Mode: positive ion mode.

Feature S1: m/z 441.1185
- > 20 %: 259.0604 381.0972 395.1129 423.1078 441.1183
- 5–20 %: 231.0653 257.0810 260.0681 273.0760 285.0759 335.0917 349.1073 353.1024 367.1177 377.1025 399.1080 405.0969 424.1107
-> Composition C23H21O9+; not identified further. Estimated probability 1.00. tR 1695 s.
Assigned peaks: m/z 441.1183 C23H21O9+ (precursor) | m/z 423.1078 C23H19O8+ (H2O lost) | m/z 405.0969 C23H17O7+ (2 H2O lost) | m/z 399.1080 C21H19O8+ (C2H2O lost) | m/z 395.1129 C22H19O7+ (CH2O2 lost) | m/z 381.0972 C21H17O7+ (C2H4O2 lost) | m/z 377.1025 C22H17O6+ (CH2O2 + H2O lost) | m/z 367.1177 C21H19O6+ (C2H2O3 lost) | m/z 353.1024 C20H17O6+ (C3H4O3 lost) | m/z 349.1073 C21H17O5+ (C2H4O4 lost) | m/z 335.0917 C20H15O5+ | m/z 285.0759 C16H13O5+ | m/z 273.0760 C15H13O5+ | m/z 259.0604 C14H11O5+ | m/z 257.0810 C15H13O4+ | m/z 231.0653 C13H11O4+

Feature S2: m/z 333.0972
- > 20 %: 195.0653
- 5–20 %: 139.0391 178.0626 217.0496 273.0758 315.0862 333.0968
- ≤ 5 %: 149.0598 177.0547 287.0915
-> Ion C17H17O7+, likely [M+H]+ of C17H16O7; structure open. Estimated probability 0.93. tR 1697 s.
Assigned peaks: m/z 333.0968 C17H17O7+ (precursor) | m/z 315.0862 C17H15O6+ (H2O lost) | m/z 287.0915 C16H15O5+ (CH2O2 lost) | m/z 273.0758 C15H13O5+ (C2H4O2 lost) | m/z 217.0496 C12H9O4+ | m/z 195.0653 C10H11O4+ | m/z 177.0547 C10H9O3+ | m/z 149.0598 C9H9O2+ | m/z 139.0391 C7H7O3+

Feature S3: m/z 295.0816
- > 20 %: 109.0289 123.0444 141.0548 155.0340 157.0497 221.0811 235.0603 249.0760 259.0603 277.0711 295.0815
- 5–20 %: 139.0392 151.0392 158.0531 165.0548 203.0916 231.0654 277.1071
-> Composition C14H15O7+; not identified further. Estimated probability 0.99. tR 1691 s.
Assigned peaks: m/z 295.0815 C14H15O7+ (precursor) | m/z 277.0711 C14H13O6+ (H2O lost) | m/z 259.0603 C14H11O5+ (2 H2O lost) | m/z 249.0760 C13H13O5+ (CH2O2 lost) | m/z 235.0603 C12H11O5+ (C2H4O2 lost) | m/z 231.0654 C13H11O4+ (CH2O2 + H2O lost) | m/z 221.0811 C12H13O4+ (C2H2O3 lost) | m/z 165.0548 C9H9O3+ | m/z 157.0497 C7H9O4+ | m/z 155.0340 C7H7O4+ | m/z 151.0392 C8H7O3+ | m/z 141.0548 C7H9O3+ | m/z 139.0392 C7H7O3+ | m/z 123.0444 C7H7O2+ | m/z 109.0289 C6H5O2+

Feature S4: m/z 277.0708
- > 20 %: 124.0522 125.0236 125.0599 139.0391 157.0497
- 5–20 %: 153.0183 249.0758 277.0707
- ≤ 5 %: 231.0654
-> Ion formula probably C14H13O6+. Estimated probability 0.53. tR 1725 s.
Assigned peaks: m/z 277.0707 C14H13O6+ (precursor) | m/z 249.0758 C13H13O5+ (CO lost) | m/z 231.0654 C13H11O4+ (CH2O2 lost) | m/z 157.0497 C7H9O4+ | m/z 153.0183 C7H5O4+ | m/z 139.0391 C7H7O3+ | m/z 125.0599 C7H9O2+ | m/z 125.0236 C6H5O3+ | m/z 124.0522 C7H8O2+•

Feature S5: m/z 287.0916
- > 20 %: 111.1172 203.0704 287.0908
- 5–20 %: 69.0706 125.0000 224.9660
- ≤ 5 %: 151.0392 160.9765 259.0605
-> Ion formula probably C16H15O5+. Estimated probability 0.59. tR 1676 s.
Assigned peaks: m/z 287.0908 C16H15O5+ (precursor) | m/z 259.0605 C14H11O5+ (C2H4 lost) | m/z 203.0704 C12H11O3+ (C4H4O2 lost) | m/z 151.0392 C8H7O3+ | m/z 69.0706 C5H9+

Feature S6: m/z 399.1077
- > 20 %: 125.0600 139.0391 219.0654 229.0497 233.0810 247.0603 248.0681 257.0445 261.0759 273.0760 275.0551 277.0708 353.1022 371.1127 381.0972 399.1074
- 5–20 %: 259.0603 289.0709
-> Composition C21H19O8+; not identified further. Estimated probability 0.99. tR 1700 s.
Assigned peaks: m/z 399.1074 C21H19O8+ (precursor) | m/z 381.0972 C21H17O7+ (H2O lost) | m/z 371.1127 C20H19O7+ (CO lost) | m/z 353.1022 C20H17O6+ (CH2O2 lost) | m/z 289.0709 C15H13O6+ | m/z 277.0708 C14H13O6+ | m/z 275.0551 C14H11O6+ | m/z 273.0760 C15H13O5+ | m/z 261.0759 C14H13O5+ | m/z 259.0603 C14H11O5+ | m/z 257.0445 C14H9O5+ | m/z 248.0681 C13H12O5+• | m/z 247.0603 C13H11O5+ | m/z 233.0810 C13H13O4+ | m/z 229.0497 C13H9O4+ | m/z 219.0654 C12H11O4+ | m/z 139.0391 C7H7O3+ | m/z 125.0600 C7H9O2+

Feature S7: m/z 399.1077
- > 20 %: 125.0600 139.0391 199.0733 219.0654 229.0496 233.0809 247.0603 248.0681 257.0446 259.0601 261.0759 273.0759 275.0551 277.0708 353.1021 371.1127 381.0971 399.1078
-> Composition C21H19O8+; not identified further. Estimated probability 0.99. tR 1683 s.
Assigned peaks: m/z 399.1078 C21H19O8+ (precursor) | m/z 381.0971 C21H17O7+ (H2O lost) | m/z 371.1127 C20H19O7+ (CO lost) | m/z 353.1021 C20H17O6+ (CH2O2 lost) | m/z 277.0708 C14H13O6+ | m/z 275.0551 C14H11O6+ | m/z 273.0759 C15H13O5+ | m/z 261.0759 C14H13O5+ | m/z 259.0601 C14H11O5+ | m/z 257.0446 C14H9O5+ | m/z 248.0681 C13H12O5+• | m/z 247.0603 C13H11O5+ | m/z 233.0809 C13H13O4+ | m/z 229.0496 C13H9O4+ | m/z 219.0654 C12H11O4+ | m/z 139.0391 C7H7O3+ | m/z 125.0600 C7H9O2+

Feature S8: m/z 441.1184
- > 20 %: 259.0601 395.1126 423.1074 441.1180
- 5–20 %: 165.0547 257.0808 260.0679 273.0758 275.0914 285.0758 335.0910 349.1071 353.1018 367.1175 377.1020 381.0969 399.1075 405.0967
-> Ion C23H21O9+, likely [M+H]+ of C23H20O9; structure open. Estimated probability 0.93. tR 1729 s.
Assigned peaks: m/z 441.1180 C23H21O9+ (precursor) | m/z 423.1074 C23H19O8+ (H2O lost) | m/z 399.1075 C21H19O8+ (C2H2O lost) | m/z 395.1126 C22H19O7+ (CH2O2 lost) | m/z 381.0969 C21H17O7+ (C2H4O2 lost) | m/z 377.1020 C22H17O6+ (CH2O2 + H2O lost) | m/z 367.1175 C21H19O6+ (C2H2O3 lost) | m/z 349.1071 C21H17O5+ (C2H4O4 lost) | m/z 285.0758 C16H13O5+ | m/z 275.0914 C15H15O5+ | m/z 273.0758 C15H13O5+ | m/z 259.0601 C14H11O5+ | m/z 257.0808 C15H13O4+ | m/z 165.0547 C9H9O3+

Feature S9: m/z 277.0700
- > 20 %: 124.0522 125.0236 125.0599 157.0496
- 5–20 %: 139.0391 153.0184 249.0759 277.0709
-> Ion formula probably C14H13O6+. Estimated probability 0.53. tR 1677 s.
Assigned peaks: m/z 277.0709 C14H13O6+ (precursor) | m/z 249.0759 C13H13O5+ (CO lost) | m/z 157.0496 C7H9O4+ | m/z 153.0184 C7H5O4+ | m/z 139.0391 C7H7O3+ | m/z 125.0599 C7H9O2+ | m/z 125.0236 C6H5O3+ | m/z 124.0522 C7H8O2+•

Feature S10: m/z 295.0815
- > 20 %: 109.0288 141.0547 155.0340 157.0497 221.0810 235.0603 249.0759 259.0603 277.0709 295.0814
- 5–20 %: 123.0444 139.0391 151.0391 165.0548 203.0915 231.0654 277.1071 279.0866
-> Composition C14H15O7+; not identified further. Estimated probability 0.99. tR 1708 s.
Assigned peaks: m/z 295.0814 C14H15O7+ (precursor) | m/z 277.0709 C14H13O6+ (H2O lost) | m/z 259.0603 C14H11O5+ (2 H2O lost) | m/z 249.0759 C13H13O5+ (CH2O2 lost) | m/z 235.0603 C12H11O5+ (C2H4O2 lost) | m/z 231.0654 C13H11O4+ (CH2O2 + H2O lost) | m/z 221.0810 C12H13O4+ (C2H2O3 lost) | m/z 165.0548 C9H9O3+ | m/z 157.0497 C7H9O4+ | m/z 155.0340 C7H7O4+ | m/z 151.0391 C8H7O3+ | m/z 141.0547 C7H9O3+ | m/z 139.0391 C7H7O3+ | m/z 123.0444 C7H7O2+ | m/z 109.0288 C6H5O2+

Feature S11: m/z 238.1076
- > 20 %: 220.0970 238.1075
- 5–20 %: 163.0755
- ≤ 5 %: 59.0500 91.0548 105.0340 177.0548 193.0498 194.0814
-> Composition C12H16NO4+; not identified further. Estimated probability 1.00. tR 1694 s.
Assigned peaks: m/z 238.1075 C12H16NO4+ (precursor) | m/z 220.0970 C12H14NO3+ (H2O lost) | m/z 194.0814 C10H12NO3+ (C2H4O lost) | m/z 193.0498 C10H9O4+ (C2H7N lost) | m/z 177.0548 C10H9O3+ (C2H7NO lost) | m/z 163.0755 C10H11O2+ (C2H5NO2 lost) | m/z 105.0340 C7H5O+ | m/z 91.0548 C7H7+ | m/z 59.0500 C3H7O+

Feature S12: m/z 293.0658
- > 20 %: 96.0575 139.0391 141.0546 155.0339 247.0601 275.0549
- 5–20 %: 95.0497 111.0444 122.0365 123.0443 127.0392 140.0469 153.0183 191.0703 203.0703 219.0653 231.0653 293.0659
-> Ion C14H13O7+, likely [M+H]+ of C14H12O7; structure open. Estimated probability 0.92. tR 1673 s.
Assigned peaks: m/z 293.0659 C14H13O7+ (precursor) | m/z 275.0549 C14H11O6+ (H2O lost) | m/z 247.0601 C13H11O5+ (CH2O2 lost) | m/z 231.0653 C13H11O4+ (CH2O3 lost) | m/z 219.0653 C12H11O4+ (C2H2O3 lost) | m/z 203.0703 C12H11O3+ (C2H2O4 lost) | m/z 191.0703 C11H11O3+ | m/z 155.0339 C7H7O4+ | m/z 153.0183 C7H5O4+ | m/z 141.0546 C7H9O3+ | m/z 140.0469 C7H8O3+• | m/z 139.0391 C7H7O3+ | m/z 127.0392 C6H7O3+ | m/z 123.0443 C7H7O2+ | m/z 111.0444 C6H7O2+ | m/z 95.0497 C6H7O+

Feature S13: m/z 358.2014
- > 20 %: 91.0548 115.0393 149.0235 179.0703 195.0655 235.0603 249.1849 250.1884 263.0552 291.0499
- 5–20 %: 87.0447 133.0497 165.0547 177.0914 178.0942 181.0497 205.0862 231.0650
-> Ion C21H28NO4+, likely [M+NH4]+ of C21H24O4; structure open. Estimated probability 0.93. tR 1663 s.
Assigned peaks: m/z 249.1849 C16H25O2+ | m/z 231.0650 C13H11O4+ | m/z 205.0862 C12H13O3+ | m/z 195.0655 C10H11O4+ | m/z 181.0497 C9H9O4+ | m/z 179.0703 C10H11O3+ | m/z 177.0914 C11H13O2+ | m/z 165.0547 C9H9O3+ | m/z 149.0235 C8H5O3+ | m/z 133.0497 C5H9O4+ | m/z 115.0393 C5H7O3+ | m/z 91.0548 C7H7+ | m/z 87.0447 C4H7O2+

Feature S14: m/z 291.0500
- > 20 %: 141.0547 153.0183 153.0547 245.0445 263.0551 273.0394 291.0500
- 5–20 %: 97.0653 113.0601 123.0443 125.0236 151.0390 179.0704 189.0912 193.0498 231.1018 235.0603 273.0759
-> Ion C14H11O7+, likely [M+H]+ of C14H10O7; structure open. Estimated probability 0.97. tR 1675 s.
Assigned peaks: m/z 291.0500 C14H11O7+ (precursor) | m/z 273.0394 C14H9O6+ (H2O lost) | m/z 263.0551 C13H11O6+ (CO lost) | m/z 245.0445 C13H9O5+ (CH2O2 lost) | m/z 235.0603 C12H11O5+ (C2O2 lost) | m/z 193.0498 C10H9O4+ (C4H2O3 lost) | m/z 153.0183 C7H5O4+ | m/z 151.0390 C8H7O3+ | m/z 125.0236 C6H5O3+ | m/z 123.0443 C7H7O2+

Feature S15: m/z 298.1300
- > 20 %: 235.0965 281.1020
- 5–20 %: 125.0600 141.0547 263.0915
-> Ion C14H20NO6+, likely [M+NH4]+ of C14H16O6; structure open. Estimated probability 1.00. tR 1670 s.
Assigned peaks: m/z 281.1020 C14H17O6+ (NH3 lost) | m/z 263.0915 C14H15O5+ (H2O + NH3 lost) | m/z 235.0965 C13H15O4+ (CH5NO2 lost) | m/z 141.0547 C7H9O3+ | m/z 125.0600 C7H9O2+

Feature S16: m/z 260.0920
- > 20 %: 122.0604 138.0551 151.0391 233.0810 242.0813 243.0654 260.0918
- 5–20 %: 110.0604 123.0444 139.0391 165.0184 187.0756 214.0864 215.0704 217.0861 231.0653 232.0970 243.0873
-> Composition C14H14NO4+; not identified further. Estimated probability 1.00. tR 1688 s.
Assigned peaks: m/z 260.0918 C14H14NO4+ (precursor) | m/z 243.0654 C14H11O4+ (NH3 lost) | m/z 242.0813 C14H12NO3+ (H2O lost) | m/z 233.0810 C13H13O4+ (HCN lost) | m/z 232.0970 C13H14NO3+ (CO lost) | m/z 231.0653 C13H11O4+ (CH3N lost) | m/z 217.0861 C13H13O3+ (HNCO lost) | m/z 215.0704 C13H11O3+ (CH3NO lost) | m/z 214.0864 C13H12NO2+ (CH2O2 lost) | m/z 187.0756 C12H11O2+ (C2H3NO2 lost) | m/z 165.0184 C8H5O4+ (C6H9N lost) | m/z 151.0391 C8H7O3+ | m/z 139.0391 C7H7O3+ | m/z 138.0551 C7H8NO2+ | m/z 123.0444 C7H7O2+ | m/z 122.0604 C7H8NO+ | m/z 110.0604 C6H8NO+

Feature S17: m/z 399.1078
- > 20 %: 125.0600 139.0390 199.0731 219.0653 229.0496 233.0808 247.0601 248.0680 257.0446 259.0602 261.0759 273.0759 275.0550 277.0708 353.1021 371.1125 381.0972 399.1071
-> Composition C21H19O8+; not identified further. Estimated probability 0.99. tR 1666 s.
Assigned peaks: m/z 399.1071 C21H19O8+ (precursor) | m/z 381.0972 C21H17O7+ (H2O lost) | m/z 371.1125 C20H19O7+ (CO lost) | m/z 353.1021 C20H17O6+ (CH2O2 lost) | m/z 277.0708 C14H13O6+ | m/z 275.0550 C14H11O6+ | m/z 273.0759 C15H13O5+ | m/z 261.0759 C14H13O5+ | m/z 259.0602 C14H11O5+ | m/z 257.0446 C14H9O5+ | m/z 248.0680 C13H12O5+• | m/z 247.0601 C13H11O5+ | m/z 233.0808 C13H13O4+ | m/z 229.0496 C13H9O4+ | m/z 219.0653 C12H11O4+ | m/z 139.0390 C7H7O3+ | m/z 125.0600 C7H9O2+

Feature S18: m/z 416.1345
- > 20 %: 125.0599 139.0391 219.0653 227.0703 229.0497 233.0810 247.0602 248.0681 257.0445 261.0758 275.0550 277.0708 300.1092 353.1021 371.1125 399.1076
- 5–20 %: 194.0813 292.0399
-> Composition C21H22NO8+; not identified further. Estimated probability 0.99. tR 1685 s.
Assigned peaks: m/z 399.1076 C21H19O8+ (NH3 lost) | m/z 371.1125 C20H19O7+ (CH3NO lost) | m/z 353.1021 C20H17O6+ (CH5NO2 lost) | m/z 300.1092 C13H18NO7+ | m/z 277.0708 C14H13O6+ | m/z 275.0550 C14H11O6+ | m/z 261.0758 C14H13O5+ | m/z 257.0445 C14H9O5+ | m/z 248.0681 C13H12O5+• | m/z 247.0602 C13H11O5+ | m/z 233.0810 C13H13O4+ | m/z 229.0497 C13H9O4+ | m/z 227.0703 C14H11O3+ | m/z 219.0653 C12H11O4+ | m/z 194.0813 C10H12NO3+ | m/z 139.0391 C7H7O3+ | m/z 125.0599 C7H9O2+

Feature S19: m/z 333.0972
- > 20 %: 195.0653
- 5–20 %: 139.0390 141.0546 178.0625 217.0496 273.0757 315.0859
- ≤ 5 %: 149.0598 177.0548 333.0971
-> Ion C17H17O7+, likely [M+H]+ of C17H16O7; structure open. Estimated probability 0.92. tR 1676 s.
Assigned peaks: m/z 333.0971 C17H17O7+ (precursor) | m/z 273.0757 C15H13O5+ (C2H4O2 lost) | m/z 217.0496 C12H9O4+ | m/z 195.0653 C10H11O4+ | m/z 177.0548 C10H9O3+ | m/z 149.0598 C9H9O2+ | m/z 141.0546 C7H9O3+ | m/z 139.0390 C7H7O3+

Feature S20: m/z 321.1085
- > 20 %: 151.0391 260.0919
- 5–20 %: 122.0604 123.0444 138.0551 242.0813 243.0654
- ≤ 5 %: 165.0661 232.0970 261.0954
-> Best formula C15H16N2O6 as [M+H]+; not identified further. tR 1689 s.
Assigned peaks: m/z 260.0919 C14H14NO4+ (CH3NO2 lost) | m/z 243.0654 C14H11O4+ (CH6N2O2 lost) | m/z 242.0813 C14H12NO3+ (CH5NO3 lost) | m/z 232.0970 C13H14NO3+ (C2H3NO3 lost) | m/z 165.0661 C8H9N2O2+ | m/z 151.0391 C8H7O3+ | m/z 138.0551 C7H8NO2+ | m/z 123.0444 C7H7O2+ | m/z 122.0604 C7H8NO+

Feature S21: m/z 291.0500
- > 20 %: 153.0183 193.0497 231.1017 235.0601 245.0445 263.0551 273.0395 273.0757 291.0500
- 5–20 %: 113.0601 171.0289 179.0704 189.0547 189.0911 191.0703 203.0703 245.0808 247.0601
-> Ion C14H11O7+, likely [M+H]+ of C14H10O7; structure open. Estimated probability 0.82. tR 1729 s.
Assigned peaks: m/z 291.0500 C14H11O7+ (precursor) | m/z 273.0395 C14H9O6+ (H2O lost) | m/z 263.0551 C13H11O6+ (CO lost) | m/z 247.0601 C13H11O5+ (CO2 lost) | m/z 245.0445 C13H9O5+ (CH2O2 lost) | m/z 235.0601 C12H11O5+ (C2O2 lost) | m/z 203.0703 C12H11O3+ (C2O4 lost) | m/z 193.0497 C10H9O4+ (C4H2O3 lost) | m/z 191.0703 C11H11O3+ (C3O4 lost) | m/z 189.0547 C11H9O3+ | m/z 171.0289 C7H7O5+ | m/z 153.0183 C7H5O4+

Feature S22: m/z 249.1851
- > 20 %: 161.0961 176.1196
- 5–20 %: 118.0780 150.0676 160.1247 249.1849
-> Composition C16H25O2+; not identified further. Estimated probability 0.98. tR 1699 s.
Assigned peaks: m/z 249.1849 C16H25O2+ (precursor) | m/z 176.1196 C12H16O+• | m/z 161.0961 C11H13O+ (C5H12O lost) | m/z 160.1247 C12H16+• | m/z 150.0676 C9H10O2+• | m/z 118.0780 C9H10+•

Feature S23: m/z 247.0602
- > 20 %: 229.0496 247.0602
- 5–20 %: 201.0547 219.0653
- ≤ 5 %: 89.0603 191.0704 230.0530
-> Composition C13H11O5+; not identified further. Estimated probability 1.00. tR 1722 s.
Assigned peaks: m/z 247.0602 C13H11O5+ (precursor) | m/z 229.0496 C13H9O4+ (H2O lost) | m/z 219.0653 C12H11O4+ (CO lost) | m/z 201.0547 C12H9O3+ (CH2O2 lost) | m/z 191.0704 C11H11O3+ (C2O2 lost)

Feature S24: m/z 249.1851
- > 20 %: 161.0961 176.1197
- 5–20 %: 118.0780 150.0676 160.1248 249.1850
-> Composition C16H25O2+; not identified further. Estimated probability 0.98. tR 1665 s.
Assigned peaks: m/z 249.1850 C16H25O2+ (precursor) | m/z 176.1197 C12H16O+• | m/z 161.0961 C11H13O+ (C5H12O lost) | m/z 160.1248 C12H16+• | m/z 150.0676 C9H10O2+• | m/z 118.0780 C9H10+•

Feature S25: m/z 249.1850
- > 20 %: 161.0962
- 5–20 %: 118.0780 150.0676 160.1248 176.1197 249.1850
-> Composition C16H25O2+; not identified further. Estimated probability 0.98. tR 1682 s.
Assigned peaks: m/z 249.1850 C16H25O2+ (precursor) | m/z 176.1197 C12H16O+• | m/z 161.0962 C11H13O+ (C5H12O lost) | m/z 160.1248 C12H16+• | m/z 150.0676 C9H10O2+• | m/z 118.0780 C9H10+•

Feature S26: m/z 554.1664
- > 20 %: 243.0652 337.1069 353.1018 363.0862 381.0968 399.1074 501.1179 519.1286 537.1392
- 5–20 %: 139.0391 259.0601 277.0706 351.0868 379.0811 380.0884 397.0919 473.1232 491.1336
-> Ion C28H28NO11+, likely [M+NH4]+ of C28H24O11; structure open. Estimated probability 0.98. tR 1715 s.
Assigned peaks: m/z 537.1392 C28H25O11+ (NH3 lost) | m/z 519.1286 C28H23O10+ (H2O + NH3 lost) | m/z 501.1179 C28H21O9+ (2 H2O + NH3 lost) | m/z 491.1336 C27H23O9+ (CH5NO2 lost) | m/z 473.1232 C27H21O8+ (CH7NO3 lost) | m/z 399.1074 C21H19O8+ | m/z 397.0919 C21H17O8+ | m/z 381.0968 C21H17O7+ | m/z 363.0862 C21H15O6+ | m/z 351.0868 C20H15O6+ | m/z 277.0706 C14H13O6+ | m/z 259.0601 C14H11O5+ | m/z 243.0652 C14H11O4+ | m/z 139.0391 C7H7O3+

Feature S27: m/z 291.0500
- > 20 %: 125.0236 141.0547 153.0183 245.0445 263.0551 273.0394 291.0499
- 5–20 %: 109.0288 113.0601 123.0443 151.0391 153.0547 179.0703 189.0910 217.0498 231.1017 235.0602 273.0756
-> Ion C14H11O7+, likely [M+H]+ of C14H10O7; structure open. Estimated probability 0.97. tR 1659 s.
Assigned peaks: m/z 291.0499 C14H11O7+ (precursor) | m/z 273.0394 C14H9O6+ (H2O lost) | m/z 263.0551 C13H11O6+ (CO lost) | m/z 245.0445 C13H9O5+ (CH2O2 lost) | m/z 235.0602 C12H11O5+ (C2O2 lost) | m/z 217.0498 C12H9O4+ (C2H2O3 lost) | m/z 153.0183 C7H5O4+ | m/z 151.0391 C8H7O3+ | m/z 125.0236 C6H5O3+ | m/z 123.0443 C7H7O2+ | m/z 109.0288 C6H5O2+

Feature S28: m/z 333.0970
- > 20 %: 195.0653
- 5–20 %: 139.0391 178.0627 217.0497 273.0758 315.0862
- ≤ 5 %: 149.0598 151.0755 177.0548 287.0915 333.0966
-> Ion C17H17O7+, likely [M+H]+ of C17H16O7; structure open. Estimated probability 0.93. tR 1714 s.
Assigned peaks: m/z 333.0966 C17H17O7+ (precursor) | m/z 287.0915 C16H15O5+ (CH2O2 lost) | m/z 273.0758 C15H13O5+ (C2H4O2 lost) | m/z 217.0497 C12H9O4+ | m/z 195.0653 C10H11O4+ | m/z 177.0548 C10H9O3+ | m/z 151.0755 C9H11O2+ | m/z 149.0598 C9H9O2+ | m/z 139.0391 C7H7O3+

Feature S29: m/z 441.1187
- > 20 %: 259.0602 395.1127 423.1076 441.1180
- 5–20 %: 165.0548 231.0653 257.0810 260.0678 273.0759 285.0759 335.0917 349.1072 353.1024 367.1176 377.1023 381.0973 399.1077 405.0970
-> Composition C23H21O9+; not identified further. Estimated probability 1.00. tR 1679 s.
Assigned peaks: m/z 441.1180 C23H21O9+ (precursor) | m/z 423.1076 C23H19O8+ (H2O lost) | m/z 405.0970 C23H17O7+ (2 H2O lost) | m/z 399.1077 C21H19O8+ (C2H2O lost) | m/z 395.1127 C22H19O7+ (CH2O2 lost) | m/z 381.0973 C21H17O7+ (C2H4O2 lost) | m/z 377.1023 C22H17O6+ (CH2O2 + H2O lost) | m/z 367.1176 C21H19O6+ (C2H2O3 lost) | m/z 353.1024 C20H17O6+ (C3H4O3 lost) | m/z 349.1072 C21H17O5+ (C2H4O4 lost) | m/z 335.0917 C20H15O5+ | m/z 285.0759 C16H13O5+ | m/z 273.0759 C15H13O5+ | m/z 259.0602 C14H11O5+ | m/z 257.0810 C15H13O4+ | m/z 231.0653 C13H11O4+ | m/z 165.0548 C9H9O3+

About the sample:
Source: Aspergillus nidulans
Instrument: Q Exactive
Preparation in this study: Organic solvent extracts of fungal cultures analysed by LC-MS/MS on a Q Exactive.
This injection: strain: FGSC A4; extract: organic solvent extract; genotype: rpdA knockdown
Dataset: Effect of HDAC inhibition on metabolome of Aspergillus nidulans and discovery of many aspercryptins
